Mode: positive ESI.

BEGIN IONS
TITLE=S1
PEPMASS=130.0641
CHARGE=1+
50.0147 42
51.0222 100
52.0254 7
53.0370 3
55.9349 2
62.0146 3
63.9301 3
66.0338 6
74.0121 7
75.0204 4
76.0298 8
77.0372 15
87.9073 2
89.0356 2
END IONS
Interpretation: C9H7N, seen as [M+H]+. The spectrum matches Quinoline, c1ccc2ncccc2c1 (MSI level 2). (Quinolines and derivatives). It comes off at 57 s.
Peak formulas, by exact mass: m/z 77.0372 C6H5+ phenyl; m/z 51.0222 C4H3+ (loss of C5H5N)

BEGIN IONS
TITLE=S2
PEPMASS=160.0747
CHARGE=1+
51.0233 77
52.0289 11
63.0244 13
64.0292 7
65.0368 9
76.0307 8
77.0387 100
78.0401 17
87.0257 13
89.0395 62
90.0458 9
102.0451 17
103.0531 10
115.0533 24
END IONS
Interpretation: Composition C10H10NO+; not identified further. (p = 1.00). It comes off at 38 s.
Peak formulas, by exact mass: m/z 115.0533 C9H7+ (loss of CH3NO); m/z 103.0531 C8H7+ (loss of C2H3NO); m/z 89.0395 C7H5+ (loss of C3H5NO); m/z 77.0387 C6H5+ (loss of C4H5NO); m/z 65.0368 C5H5+ (loss of C5H5NO); m/z 51.0233 C4H3+

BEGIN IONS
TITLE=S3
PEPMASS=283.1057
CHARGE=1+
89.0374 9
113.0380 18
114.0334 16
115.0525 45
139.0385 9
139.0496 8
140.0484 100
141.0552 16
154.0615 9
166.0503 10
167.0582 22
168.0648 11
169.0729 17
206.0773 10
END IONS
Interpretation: Likely formula C16H14N2O3 ([M+H]+, ion C16H15N2O3+). Class: Harmala alkaloids. (p = 0.94). It comes off at 66 s.
Peak formulas, by exact mass: m/z 168.0648 C8H10NO3+; m/z 167.0582 C11H7N2+; m/z 166.0503 C8H8NO3+; m/z 141.0552 C7H9O3+; m/z 140.0484 C10H6N+; m/z 139.0496 C6H7N2O2+; m/z 139.0385 C7H7O3+; m/z 115.0525 C9H7+; m/z 113.0380 C9H5+; m/z 89.0374 C7H5+
Structure candidates for C16H14N2O3 [M+H]+, most likely first: COC(=O)CCC(=O)c1nccc2c1[nH]c1ccccc12 (in silico), p=0.06; O=C(O)CCCC(=O)c1nccc2c1[nH]c1ccccc12 (in silico), p=0.04; not listed, p=0.90

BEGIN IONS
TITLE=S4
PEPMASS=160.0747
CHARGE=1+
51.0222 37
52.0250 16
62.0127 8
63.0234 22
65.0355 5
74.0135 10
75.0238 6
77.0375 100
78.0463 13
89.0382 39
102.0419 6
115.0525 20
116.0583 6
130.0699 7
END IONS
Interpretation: Composition C10H10NO+; not identified further. (p = 1.00). It comes off at 41 s.
Peak formulas, by exact mass: m/z 115.0525 C9H7+ (loss of CH3NO); m/z 89.0382 C7H5+ (loss of C3H5NO); m/z 77.0375 C6H5+ (loss of C4H5NO); m/z 63.0234 C5H3+ (loss of C5H7NO); m/z 51.0222 C4H3+

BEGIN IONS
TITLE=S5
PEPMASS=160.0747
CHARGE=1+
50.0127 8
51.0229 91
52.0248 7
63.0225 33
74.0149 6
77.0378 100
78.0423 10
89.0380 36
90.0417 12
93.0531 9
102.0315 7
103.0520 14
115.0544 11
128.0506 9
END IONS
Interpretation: Composition C10H10NO+; not identified further. (p = 1.00). It comes off at 37 s.
Peak formulas, by exact mass: m/z 128.0506 C9H6N+ (loss of CH4O); m/z 115.0544 C9H7+ (loss of CH3NO); m/z 89.0380 C7H5+ (loss of C3H5NO); m/z 77.0378 C6H5+ (loss of C4H5NO); m/z 63.0225 C5H3+ (loss of C5H7NO); m/z 51.0229 C4H3+

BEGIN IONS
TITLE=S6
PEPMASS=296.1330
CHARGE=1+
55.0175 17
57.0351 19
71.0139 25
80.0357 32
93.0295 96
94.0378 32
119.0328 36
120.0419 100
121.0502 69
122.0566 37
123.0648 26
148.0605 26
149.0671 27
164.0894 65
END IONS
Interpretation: C12H17N5O4, [M+H]+: N6,N6-Dimethyladenosine or an isomer (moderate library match). c12ncnc(N(C)C)c1ncn2C1OC(CO)C(O)C1O. (Nucleosides, nucleotides, and analogues / Purine nucleosides). It comes off at 46 s.
Peak formulas, by exact mass: m/z 119.0328 C4H7O4+; m/z 71.0139 C3H3O2+; m/z 55.0175 C3H3O+

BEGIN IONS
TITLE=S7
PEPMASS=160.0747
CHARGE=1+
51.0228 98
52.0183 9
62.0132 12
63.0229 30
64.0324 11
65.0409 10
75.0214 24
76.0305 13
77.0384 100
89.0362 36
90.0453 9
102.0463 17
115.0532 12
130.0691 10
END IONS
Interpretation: Composition C10H10NO+; not identified further. (p = 1.00). It comes off at 35 s.
Peak formulas, by exact mass: m/z 115.0532 C9H7+ (loss of CH3NO); m/z 77.0384 C6H5+ (loss of C4H5NO); m/z 63.0229 C5H3+ (loss of C5H7NO); m/z 52.0183 C3H2N+; m/z 51.0228 C4H3+

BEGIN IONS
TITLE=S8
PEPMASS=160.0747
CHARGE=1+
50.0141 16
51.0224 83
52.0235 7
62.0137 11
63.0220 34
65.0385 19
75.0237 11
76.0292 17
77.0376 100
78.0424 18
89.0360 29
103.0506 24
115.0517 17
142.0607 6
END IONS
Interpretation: Composition C10H10NO+; not identified further. (p = 1.00). It comes off at 36 s.
Peak formulas, by exact mass: m/z 77.0376 C6H5+ (loss of C4H5NO); m/z 65.0385 C5H5+ (loss of C5H5NO); m/z 63.0220 C5H3+ (loss of C5H7NO); m/z 51.0224 C4H3+

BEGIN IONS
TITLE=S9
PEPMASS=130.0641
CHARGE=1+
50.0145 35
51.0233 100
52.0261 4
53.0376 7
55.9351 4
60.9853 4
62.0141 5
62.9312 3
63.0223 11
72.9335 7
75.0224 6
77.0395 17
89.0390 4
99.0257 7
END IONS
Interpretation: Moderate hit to Quinoline, c1ccc2ncccc2c1; C9H7N as [M+H]+. The formula is firmer than the structure. Class: Organoheterocyclic compounds / Quinolines and derivatives. It comes off at 38 s.
Peak formulas, by exact mass: m/z 77.0395 C6H5+ (loss of C3H3N); m/z 63.0223 C5H3+ (loss of C4H5N); m/z 51.0233 C4H3+ (loss of C5H5N)

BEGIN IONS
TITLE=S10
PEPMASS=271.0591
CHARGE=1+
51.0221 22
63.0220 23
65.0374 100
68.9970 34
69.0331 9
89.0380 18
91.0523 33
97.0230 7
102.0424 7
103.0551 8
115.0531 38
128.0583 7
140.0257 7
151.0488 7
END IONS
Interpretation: Composition C15H11O5+; not identified further. (p = 1.00). It comes off at 75 s.
Peak formulas, by exact mass: m/z 115.0531 C9H7+; m/z 103.0551 C8H7+; m/z 91.0523 C7H7+; m/z 89.0380 C7H5+; m/z 69.0331 C4H5O+; m/z 68.9970 C3HO2+; m/z 65.0374 C5H5+; m/z 63.0220 C5H3+; m/z 51.0221 C4H3+

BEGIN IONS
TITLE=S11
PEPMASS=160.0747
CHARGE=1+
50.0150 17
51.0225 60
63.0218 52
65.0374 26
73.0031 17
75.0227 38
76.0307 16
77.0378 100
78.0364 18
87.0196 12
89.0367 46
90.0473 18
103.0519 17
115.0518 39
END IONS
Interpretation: Composition C10H10NO+; not identified further. (p = 1.00). It comes off at 43 s.
Peak formulas, by exact mass: m/z 89.0367 C7H5+ (loss of C3H5NO); m/z 77.0378 C6H5+ (loss of C4H5NO); m/z 65.0374 C5H5+ (loss of C5H5NO); m/z 63.0218 C5H3+ (loss of C5H7NO); m/z 51.0225 C4H3+

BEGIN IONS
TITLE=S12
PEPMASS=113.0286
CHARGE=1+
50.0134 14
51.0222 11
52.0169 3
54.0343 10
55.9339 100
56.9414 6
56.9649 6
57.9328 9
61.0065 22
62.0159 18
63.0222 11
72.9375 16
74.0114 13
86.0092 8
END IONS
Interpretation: Unknown. It comes off at 39 s.

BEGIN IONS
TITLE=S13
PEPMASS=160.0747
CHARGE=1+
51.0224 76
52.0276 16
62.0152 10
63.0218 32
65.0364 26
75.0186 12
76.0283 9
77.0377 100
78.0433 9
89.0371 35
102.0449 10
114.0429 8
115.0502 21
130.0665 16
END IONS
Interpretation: Composition C10H10NO+; not identified further. (p = 1.00). It comes off at 40 s.
Peak formulas, by exact mass: m/z 89.0371 C7H5+ (loss of C3H5NO); m/z 77.0377 C6H5+ (loss of C4H5NO); m/z 63.0218 C5H3+ (loss of C5H7NO); m/z 51.0224 C4H3+

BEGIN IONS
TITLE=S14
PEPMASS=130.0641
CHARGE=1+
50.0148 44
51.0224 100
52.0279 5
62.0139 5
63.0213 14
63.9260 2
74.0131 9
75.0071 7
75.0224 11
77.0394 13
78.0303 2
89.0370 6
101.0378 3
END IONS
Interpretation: [M+H]+ of Quinoline (C9H7N); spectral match. c1ccc2ncccc2c1. Class: Organoheterocyclic compounds > Quinolines and derivatives. It comes off at 56 s.
Peak formulas, by exact mass: m/z 77.0394 C6H5+ phenyl; m/z 63.0213 C5H3+ (loss of C4H5N); m/z 51.0224 C4H3+ (loss of C5H5N)

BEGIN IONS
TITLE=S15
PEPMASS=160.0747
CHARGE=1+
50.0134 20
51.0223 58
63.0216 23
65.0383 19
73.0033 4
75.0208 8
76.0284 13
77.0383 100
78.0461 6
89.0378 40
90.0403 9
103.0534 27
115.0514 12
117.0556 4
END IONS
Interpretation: Composition C10H10NO+; not identified further. (p = 1.00). It comes off at 37 s.
Peak formulas, by exact mass: m/z 103.0534 C8H7+ (loss of C2H3NO); m/z 89.0378 C7H5+ (loss of C3H5NO); m/z 77.0383 C6H5+ (loss of C4H5NO); m/z 65.0383 C5H5+ (loss of C5H5NO); m/z 63.0216 C5H3+ (loss of C5H7NO); m/z 51.0223 C4H3+

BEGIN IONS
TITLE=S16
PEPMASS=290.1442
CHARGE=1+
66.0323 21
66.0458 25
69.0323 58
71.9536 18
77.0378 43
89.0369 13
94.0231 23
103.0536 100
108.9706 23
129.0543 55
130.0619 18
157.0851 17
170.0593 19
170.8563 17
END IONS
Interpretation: Not annotated. It comes off at 55 s.

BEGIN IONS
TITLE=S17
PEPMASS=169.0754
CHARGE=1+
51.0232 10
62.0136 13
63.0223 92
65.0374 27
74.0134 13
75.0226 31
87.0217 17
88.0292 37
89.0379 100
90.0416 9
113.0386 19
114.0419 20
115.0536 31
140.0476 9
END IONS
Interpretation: Composition C11H9N2+; not identified further. (p = 1.00). It comes off at 66 s.
Peak formulas, by exact mass: m/z 140.0476 C10H6N+ (loss of CH3N); m/z 115.0536 C9H7+ (loss of C2H2N2); m/z 113.0386 C9H5+ (loss of C2H4N2); m/z 89.0379 C7H5+ (loss of C4H4N2); m/z 65.0374 C5H5+; m/z 63.0223 C5H3+; m/z 51.0232 C4H3+

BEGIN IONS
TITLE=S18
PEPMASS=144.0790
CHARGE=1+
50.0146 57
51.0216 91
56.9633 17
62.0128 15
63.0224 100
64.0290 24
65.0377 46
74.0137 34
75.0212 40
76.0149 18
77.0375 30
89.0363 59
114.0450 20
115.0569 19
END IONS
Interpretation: Composition C10H10N+; not identified further. Class: Quinolines and derivatives. (p = 1.00). It comes off at 55 s.
Peak formulas, by exact mass: m/z 77.0375 C6H5+ (loss of C4H5N); m/z 65.0377 C5H5+ (loss of C5H5N); m/z 63.0224 C5H3+ (loss of C5H7N); m/z 51.0216 C4H3+ (loss of C6H7N)

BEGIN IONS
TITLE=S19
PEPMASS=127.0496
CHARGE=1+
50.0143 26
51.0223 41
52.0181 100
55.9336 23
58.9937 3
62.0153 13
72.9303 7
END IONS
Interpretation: Likely formula C5H6N2O2 ([M+H]+, ion C5H7N2O2+). (p = 0.95). It comes off at 34 s.
Peak formulas, by exact mass: m/z 52.0181 C3H2N+ (loss of C2H5NO2); m/z 51.0223 C4H3+ (loss of CH4N2O2)
Structure candidates for C5H6N2O2 [M+H]+, most likely first: Thymine, Cc1cnc(O)nc1O, p=0.21; 5-methyl-1H-pyrazole-3-carboxylic acid, Cc1cc(C(=O)O)n[nH]1, p=0.06; 6-methyl-1H-pyrimidine-2,4-dione, Cc1cc(=O)[nH]c(=O)[nH]1, p=0.04; not listed, p=0.69

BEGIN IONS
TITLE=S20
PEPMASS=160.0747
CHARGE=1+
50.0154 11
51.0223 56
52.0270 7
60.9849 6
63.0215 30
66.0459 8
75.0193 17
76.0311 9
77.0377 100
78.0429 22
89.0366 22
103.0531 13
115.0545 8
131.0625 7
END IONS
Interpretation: Composition C10H10NO+; not identified further. (p = 1.00). It comes off at 39 s.
Peak formulas, by exact mass: m/z 115.0545 C9H7+ (loss of CH3NO); m/z 103.0531 C8H7+ (loss of C2H3NO); m/z 89.0366 C7H5+ (loss of C3H5NO); m/z 77.0377 C6H5+ (loss of C4H5NO); m/z 63.0215 C5H3+ (loss of C5H7NO); m/z 51.0223 C4H3+

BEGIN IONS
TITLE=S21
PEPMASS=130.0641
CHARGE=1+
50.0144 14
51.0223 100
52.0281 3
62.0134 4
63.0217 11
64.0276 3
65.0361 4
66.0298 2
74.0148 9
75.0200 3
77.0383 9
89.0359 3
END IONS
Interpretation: Neutral formula C9H7N ([M+H]+); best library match Quinoline, SMILES c1ccc2ccccc2n1. Belongs to Organoheterocyclic compounds > Quinolines and derivatives. It comes off at 35 s.
Peak formulas, by exact mass: m/z 77.0383 C6H5+ phenyl; m/z 63.0217 C5H3+ (loss of C4H5N); m/z 51.0223 C4H3+ (loss of C5H5N)

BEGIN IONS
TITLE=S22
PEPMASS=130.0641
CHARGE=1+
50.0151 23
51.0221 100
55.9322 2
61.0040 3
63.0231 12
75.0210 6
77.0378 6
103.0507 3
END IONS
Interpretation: Formula C9H7N, ion [M+H]+. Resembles Quinoline (c1ccc2ncccc2c1) but not peak for peak; possibly an isomer. (Organoheterocyclic compounds > Quinolines and derivatives). It comes off at 37 s.
Peak formulas, by exact mass: m/z 77.0378 C6H5+ (loss of C3H3N); m/z 63.0231 C5H3+ (loss of C4H5N); m/z 51.0221 C4H3+ (loss of C5H5N)

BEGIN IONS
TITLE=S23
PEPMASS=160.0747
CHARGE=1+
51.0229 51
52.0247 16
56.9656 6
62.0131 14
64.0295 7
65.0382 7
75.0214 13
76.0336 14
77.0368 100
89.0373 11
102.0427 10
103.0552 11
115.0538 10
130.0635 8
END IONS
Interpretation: Composition C10H10NO+; not identified further. (p = 1.00). It comes off at 44 s.
Peak formulas, by exact mass: m/z 130.0635 C9H8N+ (loss of CH2O); m/z 115.0538 C9H7+ (loss of CH3NO); m/z 103.0552 C8H7+ (loss of C2H3NO); m/z 89.0373 C7H5+ (loss of C3H5NO); m/z 77.0368 C6H5+ (loss of C4H5NO); m/z 65.0382 C5H5+ (loss of C5H5NO); m/z 51.0229 C4H3+

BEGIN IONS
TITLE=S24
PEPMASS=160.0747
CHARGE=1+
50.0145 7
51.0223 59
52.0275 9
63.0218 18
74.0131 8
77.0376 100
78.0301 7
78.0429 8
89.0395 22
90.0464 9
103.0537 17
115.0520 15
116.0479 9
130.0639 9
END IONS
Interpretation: Composition C10H10NO+; not identified further. (p = 1.00). It comes off at 42 s.
Peak formulas, by exact mass: m/z 130.0639 C9H8N+ (loss of CH2O); m/z 116.0479 C8H6N+ (loss of C2H4O); m/z 103.0537 C8H7+ (loss of C2H3NO); m/z 89.0395 C7H5+ (loss of C3H5NO); m/z 77.0376 C6H5+ (loss of C4H5NO); m/z 63.0218 C5H3+ (loss of C5H7NO); m/z 51.0223 C4H3+

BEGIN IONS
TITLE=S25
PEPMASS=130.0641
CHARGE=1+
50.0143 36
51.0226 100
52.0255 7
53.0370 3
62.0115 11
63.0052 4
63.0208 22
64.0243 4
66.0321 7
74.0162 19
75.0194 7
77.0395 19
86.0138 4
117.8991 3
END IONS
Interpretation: Putatively Quinoline (C9H7N, [M+H]+): c1ccc2ncccc2c1. (Quinolines and derivatives). It comes off at 57 s.
Peak formulas, by exact mass: m/z 77.0395 C6H5+ phenyl; m/z 51.0226 C4H3+ (loss of C5H5N)

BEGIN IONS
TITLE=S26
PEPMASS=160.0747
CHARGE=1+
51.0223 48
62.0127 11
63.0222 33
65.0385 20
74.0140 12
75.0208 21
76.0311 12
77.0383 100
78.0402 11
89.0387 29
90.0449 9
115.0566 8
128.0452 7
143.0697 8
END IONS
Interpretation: Composition C10H10NO+; not identified further. (p = 1.00). It comes off at 36 s.
Peak formulas, by exact mass: m/z 89.0387 C7H5+ (loss of C3H5NO); m/z 77.0383 C6H5+ (loss of C4H5NO); m/z 65.0385 C5H5+ (loss of C5H5NO); m/z 63.0222 C5H3+ (loss of C5H7NO); m/z 51.0223 C4H3+

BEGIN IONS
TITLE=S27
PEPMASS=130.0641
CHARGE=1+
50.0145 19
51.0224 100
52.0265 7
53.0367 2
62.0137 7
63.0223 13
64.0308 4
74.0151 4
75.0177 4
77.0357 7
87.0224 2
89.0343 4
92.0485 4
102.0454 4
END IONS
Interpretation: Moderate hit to Quinoline, c1cccc2cccnc12; C9H7N as [M+H]+. The formula is firmer than the structure. Compound class: Quinolines and derivatives. It comes off at 36 s.
Peak formulas, by exact mass: m/z 63.0223 C5H3+ (loss of C4H5N); m/z 51.0224 C4H3+ (loss of C5H5N)

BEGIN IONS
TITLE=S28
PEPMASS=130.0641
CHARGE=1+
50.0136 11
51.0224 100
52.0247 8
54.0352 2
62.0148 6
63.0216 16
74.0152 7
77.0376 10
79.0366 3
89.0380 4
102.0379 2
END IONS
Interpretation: Tentative: Quinoline (C9H7N, [M+H]+), c1ccc2ncccc2c1, or a close isomer. (Organoheterocyclic compounds / Quinolines and derivatives). It comes off at 36 s.
Peak formulas, by exact mass: m/z 77.0376 C6H5+ (loss of C3H3N); m/z 63.0216 C5H3+ (loss of C4H5N); m/z 51.0224 C4H3+ (loss of C5H5N)

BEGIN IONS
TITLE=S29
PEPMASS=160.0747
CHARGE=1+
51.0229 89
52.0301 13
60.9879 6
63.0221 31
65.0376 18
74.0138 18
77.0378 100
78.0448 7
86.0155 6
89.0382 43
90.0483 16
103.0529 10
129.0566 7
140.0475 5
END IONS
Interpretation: Composition C10H10NO+; not identified further. (p = 1.00). It comes off at 41 s.
Peak formulas, by exact mass: m/z 103.0529 C8H7+ (loss of C2H3NO); m/z 89.0382 C7H5+ (loss of C3H5NO); m/z 77.0378 C6H5+ (loss of C4H5NO); m/z 65.0376 C5H5+ (loss of C5H5NO); m/z 63.0221 C5H3+ (loss of C5H7NO); m/z 51.0229 C4H3+

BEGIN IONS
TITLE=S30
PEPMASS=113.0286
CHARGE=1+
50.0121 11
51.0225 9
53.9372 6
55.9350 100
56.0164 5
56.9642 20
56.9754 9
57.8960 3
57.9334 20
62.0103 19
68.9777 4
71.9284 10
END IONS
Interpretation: Unassigned. It comes off at 40 s.

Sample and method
Sample origin: Antarctic bacteria
Instrument: Agilent QTOF
Medium: IMA
Data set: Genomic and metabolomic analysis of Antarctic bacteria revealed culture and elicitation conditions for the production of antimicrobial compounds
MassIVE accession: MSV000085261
